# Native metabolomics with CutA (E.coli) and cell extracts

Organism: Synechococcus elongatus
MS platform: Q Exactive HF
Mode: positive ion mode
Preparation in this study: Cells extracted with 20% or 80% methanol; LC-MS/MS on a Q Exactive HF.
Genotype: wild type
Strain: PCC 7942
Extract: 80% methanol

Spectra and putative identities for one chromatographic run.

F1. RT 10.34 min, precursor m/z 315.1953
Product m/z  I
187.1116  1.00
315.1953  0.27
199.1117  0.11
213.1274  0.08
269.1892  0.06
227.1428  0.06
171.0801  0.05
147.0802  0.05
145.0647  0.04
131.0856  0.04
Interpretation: 1,4a-dimethyl-9-oxo-7-propan-2-yl-3,4,10,10a-tetrahydro-2H-phenanthrene-1-carboxylic acid, C20H26O3, [M+H]+, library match (level 2). SMILES CC(C)c1ccc2c(c1)C(=O)CC1C(C)(C(=O)O)CCCC21C Stereochemistry is not determined.
Assigned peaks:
  315.1953 C20H27O3+ precursor
  227.1428 C16H19O+ (C4H8O2 lost)
  213.1274 C15H17O+
  199.1117 C14H15O+
  187.1116 C13H15O+
  171.0801 C12H11O+
  147.0802 C10H11O+
  145.0647 C10H9O+
  131.0856 C10H11+

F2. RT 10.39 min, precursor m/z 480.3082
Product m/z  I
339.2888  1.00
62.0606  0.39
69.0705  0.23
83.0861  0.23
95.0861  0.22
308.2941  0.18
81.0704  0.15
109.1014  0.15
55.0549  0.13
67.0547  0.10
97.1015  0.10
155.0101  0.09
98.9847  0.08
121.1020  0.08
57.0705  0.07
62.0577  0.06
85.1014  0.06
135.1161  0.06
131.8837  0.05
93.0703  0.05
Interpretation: [M+H]+ of LPE 18:1, C23H46NO7P (rule-based lipid annotation). Double-bond position and branching are not determined.
Assigned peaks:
  155.0101 C3H8O5P+
  121.1020 C9H13+
  109.1014 C8H13+
  98.9847 H4O4P+
  97.1015 C7H13+
  95.0861 C7H11+
  93.0703 C7H9+
  85.1014 C6H13+
  83.0861 C6H11+
  81.0704 C6H9+
  69.0705 C5H9+
  67.0547 C5H7+
  62.0606 C2H8NO+
  57.0705 C4H9+
  55.0549 C4H7+

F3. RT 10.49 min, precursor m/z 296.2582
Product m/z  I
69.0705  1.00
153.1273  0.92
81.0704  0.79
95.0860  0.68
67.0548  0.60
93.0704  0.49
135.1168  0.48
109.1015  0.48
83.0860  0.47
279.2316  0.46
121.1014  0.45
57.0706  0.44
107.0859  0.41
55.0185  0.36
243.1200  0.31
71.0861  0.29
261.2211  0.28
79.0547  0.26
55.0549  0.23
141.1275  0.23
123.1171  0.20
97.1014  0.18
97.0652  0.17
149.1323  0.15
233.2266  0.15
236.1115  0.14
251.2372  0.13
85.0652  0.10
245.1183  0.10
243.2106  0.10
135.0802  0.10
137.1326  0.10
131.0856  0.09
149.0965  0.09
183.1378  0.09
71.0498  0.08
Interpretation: The ion is C18H34NO2+.
Assigned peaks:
  279.2316 C18H31O2+ (NH3 lost)
  261.2211 C18H29O+ (H2O + NH3 lost)
  251.2372 C17H31O+ (CH3NO lost)
  243.2106 C18H27+ (2 H2O + NH3 lost)
  233.2266 C17H29+ (CH5NO2 lost)
  183.1378 C11H19O2+
  153.1273 C10H17O+
  149.1323 C11H17+
  149.0965 C10H13O+
  141.1275 C9H17O+
  137.1326 C10H17+
  135.1168 C10H15+
  135.0802 C9H11O+
  131.0856 C10H11+
  123.1171 C9H15+
  121.1014 C9H13+
  109.1015 C8H13+
  107.0859 C8H11+
  97.1014 C7H13+
  97.0652 C6H9O+
  95.0860 C7H11+
  93.0704 C7H9+
  85.0652 C5H9O+
  83.0860 C6H11+
  81.0704 C6H9+
  79.0547 C6H7+
  71.0861 C5H11+
  71.0498 C4H7O+
  69.0705 C5H9+
  67.0548 C5H7+
  57.0706 C4H9+
  55.0549 C4H7+
  55.0185 C3H3O+

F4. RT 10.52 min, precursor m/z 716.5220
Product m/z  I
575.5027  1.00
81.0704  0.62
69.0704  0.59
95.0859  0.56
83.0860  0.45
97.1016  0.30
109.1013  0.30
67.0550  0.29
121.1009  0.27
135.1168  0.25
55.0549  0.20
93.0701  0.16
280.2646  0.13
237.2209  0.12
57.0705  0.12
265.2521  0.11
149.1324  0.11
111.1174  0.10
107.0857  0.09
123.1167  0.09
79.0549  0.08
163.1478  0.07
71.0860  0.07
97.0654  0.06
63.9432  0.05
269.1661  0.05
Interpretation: Level 3: PE 34:2 | C39H74NO8P | [M+H]+. Only the total of carbons and double bonds is known.
Assigned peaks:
  280.2646 C18H34NO+
  163.1478 C12H19+
  149.1324 C11H17+
  135.1168 C10H15+
  123.1167 C9H15+
  121.1009 C9H13+
  111.1174 C8H15+
  109.1013 C8H13+
  107.0857 C8H11+
  97.1016 C7H13+
  97.0654 C6H9O+
  95.0859 C7H11+
  93.0701 C7H9+
  83.0860 C6H11+
  81.0704 C6H9+
  79.0549 C6H7+
  71.0860 C5H11+
  69.0704 C5H9+
  67.0550 C5H7+
  57.0705 C4H9+
  55.0549 C4H7+

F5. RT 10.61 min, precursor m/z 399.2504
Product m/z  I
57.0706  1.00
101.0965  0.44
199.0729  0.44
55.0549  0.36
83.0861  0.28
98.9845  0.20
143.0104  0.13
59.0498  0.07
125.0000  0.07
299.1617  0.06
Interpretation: [M+H]+, C18H39O7P, CCCCOCCOP(=O)(OCCOCCCC)OCCOCCCC, Tri(butoxyethyl)phosphate [level 2] Stereochemistry is not determined.
Assigned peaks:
  299.1617 C12H28O6P+
  199.0729 C6H16O5P+
  143.0104 C2H8O5P+
  125.0000 C2H6O4P+
  101.0965 C6H13O+
  98.9845 H4O4P+
  83.0861 C6H11+
  59.0498 C3H7O+
  57.0706 C4H9+
  55.0549 C4H7+

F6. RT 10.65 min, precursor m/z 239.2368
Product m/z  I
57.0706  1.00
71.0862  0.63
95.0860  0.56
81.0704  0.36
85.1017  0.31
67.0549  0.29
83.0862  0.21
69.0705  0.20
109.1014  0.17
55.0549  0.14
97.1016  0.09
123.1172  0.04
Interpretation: The ion is C16H31O+.
Assigned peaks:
  123.1172 C9H15+
  109.1014 C8H13+
  97.1016 C7H13+
  95.0860 C7H11+
  85.1017 C6H13+
  83.0862 C6H11+
  81.0704 C6H9+
  71.0862 C5H11+
  69.0705 C5H9+
  67.0549 C5H7+
  57.0706 C4H9+
  55.0549 C4H7+

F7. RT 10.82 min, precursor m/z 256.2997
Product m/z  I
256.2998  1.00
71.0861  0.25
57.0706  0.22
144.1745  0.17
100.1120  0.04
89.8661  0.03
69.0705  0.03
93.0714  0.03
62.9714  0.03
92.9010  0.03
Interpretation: The ion is C17H38N+.
Assigned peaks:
  256.2998 C17H38N+ precursor
  144.1745 C9H22N+
  100.1120 C6H14N+
  71.0861 C5H11+
  69.0705 C5H9+
  57.0706 C4H9+

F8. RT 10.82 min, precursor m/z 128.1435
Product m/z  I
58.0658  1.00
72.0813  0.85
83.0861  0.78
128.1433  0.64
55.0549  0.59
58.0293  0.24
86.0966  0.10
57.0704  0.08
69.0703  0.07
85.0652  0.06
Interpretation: Ion C8H18N+, likely [M+H]+ of C8H17N; structure open.
Assigned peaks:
  128.1433 C8H18N+ precursor
  86.0966 C5H12N+ (C3H6 lost)
  83.0861 C6H11+ (C2H7N lost)
  72.0813 C4H10N+ (C4H8 lost)
  69.0703 C5H9+ (C3H9N lost)
  58.0658 C3H8N+ (C5H10 lost)
  57.0704 C4H9+ (C4H9N lost)
  55.0549 C4H7+ (C4H11N lost)
Ranked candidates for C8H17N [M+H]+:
  N-ethylhex-2-en-1-amine, CCCC=CCNCC (0.10)
  N,N,4-trimethylpent-3-en-1-amine, CC(C)=CCCN(C)C (0.08)
  other (0.82)

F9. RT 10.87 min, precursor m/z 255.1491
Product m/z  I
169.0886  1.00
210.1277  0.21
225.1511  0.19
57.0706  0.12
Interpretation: Ion C16H19N2O+, likely [M+H]+ of C16H18N2O; structure open. Class: Benzene and substituted derivatives.
Assigned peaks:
  210.1277 C15H16N+ (CH3NO lost)
  169.0886 C12H11N+•
  57.0706 C4H9+
Ranked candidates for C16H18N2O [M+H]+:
  N-(4-tert-butylphenyl)-N-phenylnitrous amide, CC(C)(C)c1ccc(N(N=O)c2ccccc2)cc1 (0.48)
  other (0.52)

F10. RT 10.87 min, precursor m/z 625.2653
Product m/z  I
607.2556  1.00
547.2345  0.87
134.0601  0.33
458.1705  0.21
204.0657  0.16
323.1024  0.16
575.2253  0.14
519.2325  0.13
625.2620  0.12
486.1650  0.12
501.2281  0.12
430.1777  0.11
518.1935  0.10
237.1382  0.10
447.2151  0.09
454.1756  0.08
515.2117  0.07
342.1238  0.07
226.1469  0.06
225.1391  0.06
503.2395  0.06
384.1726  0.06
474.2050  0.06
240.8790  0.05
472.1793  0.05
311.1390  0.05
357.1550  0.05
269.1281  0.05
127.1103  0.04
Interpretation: Ion C35H37N4O7+, likely [M+H]+ of C35H36N4O7; structure open.
Assigned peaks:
  625.2620 C35H37N4O7+ precursor
  607.2556 C35H35N4O6+ (H2O lost)
  547.2345 C33H31N4O4+ (C2H6O3 lost)
  518.1935 C28H28N3O7+
  501.2281 C31H33O6+
  430.1777 C25H24N3O4+
  342.1238 C21H16N3O2+
  311.1390 C18H19N2O3+
  225.1391 C15H17N2+
  204.0657 C11H10NO3+
  134.0601 C8H8NO+

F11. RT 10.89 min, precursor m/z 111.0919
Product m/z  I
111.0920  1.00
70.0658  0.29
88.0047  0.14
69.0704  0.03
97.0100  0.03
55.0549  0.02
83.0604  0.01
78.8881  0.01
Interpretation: The ion is C6H11N2+.
Assigned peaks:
  111.0920 C6H11N2+ precursor
  83.0604 C4H7N2+ (C2H4 lost)
  70.0658 C4H8N+ (C2H3N lost)
  69.0704 C5H9+ (CH2N2 lost)
  55.0549 C4H7+ (C2H4N2 lost)

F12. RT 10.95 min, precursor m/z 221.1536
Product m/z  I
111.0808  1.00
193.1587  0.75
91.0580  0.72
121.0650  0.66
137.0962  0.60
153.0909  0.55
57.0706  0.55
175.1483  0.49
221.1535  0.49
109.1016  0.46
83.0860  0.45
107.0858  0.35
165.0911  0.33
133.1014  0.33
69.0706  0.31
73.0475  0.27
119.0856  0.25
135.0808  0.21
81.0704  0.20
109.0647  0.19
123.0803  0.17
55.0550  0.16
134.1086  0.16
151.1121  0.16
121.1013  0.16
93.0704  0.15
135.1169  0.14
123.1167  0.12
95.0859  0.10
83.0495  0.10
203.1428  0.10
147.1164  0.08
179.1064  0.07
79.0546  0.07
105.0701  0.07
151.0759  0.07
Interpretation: The ion is C14H21O2+.
Assigned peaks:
  221.1535 C14H21O2+ precursor
  203.1428 C14H19O+ (H2O lost)
  193.1587 C13H21O+ (CO lost)
  179.1064 C11H15O2+ (C3H6 lost)
  175.1483 C13H19+ (CH2O2 lost)
  165.0911 C10H13O2+ (C4H8 lost)
  153.0909 C9H13O2+ (C5H8 lost)
  151.1121 C10H15O+ (C4H6O lost)
  151.0759 C9H11O2+ (C5H10 lost)
  147.1164 C11H15+ (C3H6O2 lost)
  137.0962 C9H13O+ (C5H8O lost)
  135.1169 C10H15+ (C4H6O2 lost)
  135.0808 C9H11O+ (C5H10O lost)
  134.1086 C10H14+•
  133.1014 C10H13+ (C4H8O2 lost)
  123.1167 C9H15+ (C5H6O2 lost)
  123.0803 C8H11O+ (C6H10O lost)
  121.1013 C9H13+
  121.0650 C8H9O+
  119.0856 C9H11+
  111.0808 C7H11O+
  109.1016 C8H13+
  109.0647 C7H9O+
  107.0858 C8H11+
  105.0701 C8H9+
  95.0859 C7H11+
  93.0704 C7H9+
  83.0860 C6H11+
  83.0495 C5H7O+
  81.0704 C6H9+
  79.0546 C6H7+
  69.0706 C5H9+
  57.0706 C4H9+
  55.0550 C4H7+

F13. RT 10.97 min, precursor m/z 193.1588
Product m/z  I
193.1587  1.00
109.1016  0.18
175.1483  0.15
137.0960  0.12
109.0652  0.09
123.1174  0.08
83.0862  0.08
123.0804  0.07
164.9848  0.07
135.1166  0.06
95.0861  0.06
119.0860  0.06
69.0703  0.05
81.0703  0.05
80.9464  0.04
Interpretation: The ion is C13H21O+. May be an in-source fragment.
Assigned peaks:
  193.1587 C13H21O+ precursor
  175.1483 C13H19+ (H2O lost)
  137.0960 C9H13O+ (C4H8 lost)
  135.1166 C10H15+ (C3H6O lost)
  123.1174 C9H15+ (C4H6O lost)
  123.0804 C8H11O+ (C5H10 lost)
  119.0860 C9H11+ (C4H10O lost)
  109.1016 C8H13+ (C5H8O lost)
  109.0652 C7H9O+ (C6H12 lost)
  95.0861 C7H11+ (C6H10O lost)
  83.0862 C6H11+
  81.0703 C6H9+
  69.0703 C5H9+

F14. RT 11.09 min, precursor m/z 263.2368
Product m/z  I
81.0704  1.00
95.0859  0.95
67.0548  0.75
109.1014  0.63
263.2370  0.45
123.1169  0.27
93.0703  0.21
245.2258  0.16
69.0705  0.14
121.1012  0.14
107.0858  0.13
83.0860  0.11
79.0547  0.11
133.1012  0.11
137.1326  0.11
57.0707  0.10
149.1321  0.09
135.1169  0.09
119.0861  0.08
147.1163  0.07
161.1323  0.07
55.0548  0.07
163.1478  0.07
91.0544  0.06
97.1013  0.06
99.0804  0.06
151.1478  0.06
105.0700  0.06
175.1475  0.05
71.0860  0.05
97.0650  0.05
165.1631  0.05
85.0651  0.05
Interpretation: The ion is C18H31O+.
Assigned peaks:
  263.2370 C18H31O+ precursor
  163.1478 C12H19+
  161.1323 C12H17+
  151.1478 C11H19+
  149.1321 C11H17+
  147.1163 C11H15+
  137.1326 C10H17+
  135.1169 C10H15+
  133.1012 C10H13+
  123.1169 C9H15+
  121.1012 C9H13+
  119.0861 C9H11+
  109.1014 C8H13+
  107.0858 C8H11+
  105.0700 C8H9+
  99.0804 C6H11O+
  97.1013 C7H13+
  97.0650 C6H9O+
  95.0859 C7H11+
  93.0703 C7H9+
  91.0544 C7H7+
  85.0651 C5H9O+
  83.0860 C6H11+
  81.0704 C6H9+
  79.0547 C6H7+
  71.0860 C5H11+
  69.0705 C5H9+
  67.0548 C5H7+
  57.0707 C4H9+
  55.0548 C4H7+

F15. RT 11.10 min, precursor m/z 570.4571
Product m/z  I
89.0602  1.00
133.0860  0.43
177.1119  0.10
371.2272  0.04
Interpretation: Ion C29H64NO9+, likely [M+NH4]+ of C29H60O9; structure open. Class: Organooxygen compounds.
Assigned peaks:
  177.1119 C8H17O4+
  133.0860 C6H13O3+
  89.0602 C4H9O2+
Ranked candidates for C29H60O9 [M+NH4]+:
  CCCCCCCCCCCC(C)OCCOCCOCCOCCOCCOCCOCCOCCO (0.26)
  CCCCCCCCCCCCCOCCOCCOCCOCCOCCOCCOCCOCCO (0.14)
  CCCCCCCCCCC(CC)OCCOCCOCCOCCOCCOCCOCCOCCO (in silico) (0.04)
  CCCCCCC(CCCCCC)OCCOCCOCCOCCOCCOCCOCCOCCO (in silico) (0.03)
  other (0.53)

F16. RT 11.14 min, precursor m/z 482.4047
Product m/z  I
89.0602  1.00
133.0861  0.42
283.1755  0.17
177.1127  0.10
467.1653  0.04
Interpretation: Ion C25H56NO7+, likely [M+NH4]+ of C25H52O7; structure open. Class: Organooxygen compounds.
Assigned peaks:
  283.1755 C12H27O7+
Ranked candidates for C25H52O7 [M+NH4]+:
  CCCCCCCCCCCCCOCCOCCOCCOCCOCCOCCO (0.28)
  CCCCCCCCCCCC(C)OCCOCCOCCOCCOCCOCCO (in silico) (0.06)
  other (0.66)

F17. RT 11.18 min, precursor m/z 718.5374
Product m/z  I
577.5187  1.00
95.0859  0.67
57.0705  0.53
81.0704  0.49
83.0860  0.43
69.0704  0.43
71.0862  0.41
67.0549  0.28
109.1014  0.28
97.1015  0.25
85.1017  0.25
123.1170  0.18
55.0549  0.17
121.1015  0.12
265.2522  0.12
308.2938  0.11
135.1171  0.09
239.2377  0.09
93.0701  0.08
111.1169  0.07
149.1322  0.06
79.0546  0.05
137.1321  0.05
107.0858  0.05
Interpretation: Fragments are those of a phosphatidylethanolamine. Mass fits PE 34:1, C39H76NO8P, as [M+H]+.
Assigned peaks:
  239.2377 C16H31O+
  149.1322 C11H17+
  137.1321 C10H17+
  135.1171 C10H15+
  123.1170 C9H15+
  121.1015 C9H13+
  111.1169 C8H15+
  109.1014 C8H13+
  107.0858 C8H11+
  97.1015 C7H13+
  95.0859 C7H11+
  93.0701 C7H9+
  85.1017 C6H13+
  83.0860 C6H11+
  81.0704 C6H9+
  79.0546 C6H7+
  71.0862 C5H11+
  69.0704 C5H9+
  67.0549 C5H7+
  57.0705 C4H9+
  55.0549 C4H7+

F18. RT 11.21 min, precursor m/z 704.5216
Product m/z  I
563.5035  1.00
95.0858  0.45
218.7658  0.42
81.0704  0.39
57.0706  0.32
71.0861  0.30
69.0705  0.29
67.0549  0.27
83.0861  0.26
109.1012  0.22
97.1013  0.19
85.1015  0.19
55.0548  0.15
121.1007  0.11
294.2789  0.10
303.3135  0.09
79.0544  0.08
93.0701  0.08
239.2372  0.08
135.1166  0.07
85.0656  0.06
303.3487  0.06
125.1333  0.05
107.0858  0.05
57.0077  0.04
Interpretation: Lipid: PE 33:1 (C38H74NO8P, [M+H]+).
Assigned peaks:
  563.5035 C36H67O4+
  294.2789 C19H36NO+
  239.2372 C16H31O+
  135.1166 C10H15+
  125.1333 C9H17+
  121.1007 C9H13+
  109.1012 C8H13+
  107.0858 C8H11+
  97.1013 C7H13+
  95.0858 C7H11+
  93.0701 C7H9+
  85.1015 C6H13+
  85.0656 C5H9O+
  83.0861 C6H11+
  81.0704 C6H9+
  79.0544 C6H7+
  71.0861 C5H11+
  69.0705 C5H9+
  67.0549 C5H7+
  57.0706 C4H9+
  55.0548 C4H7+
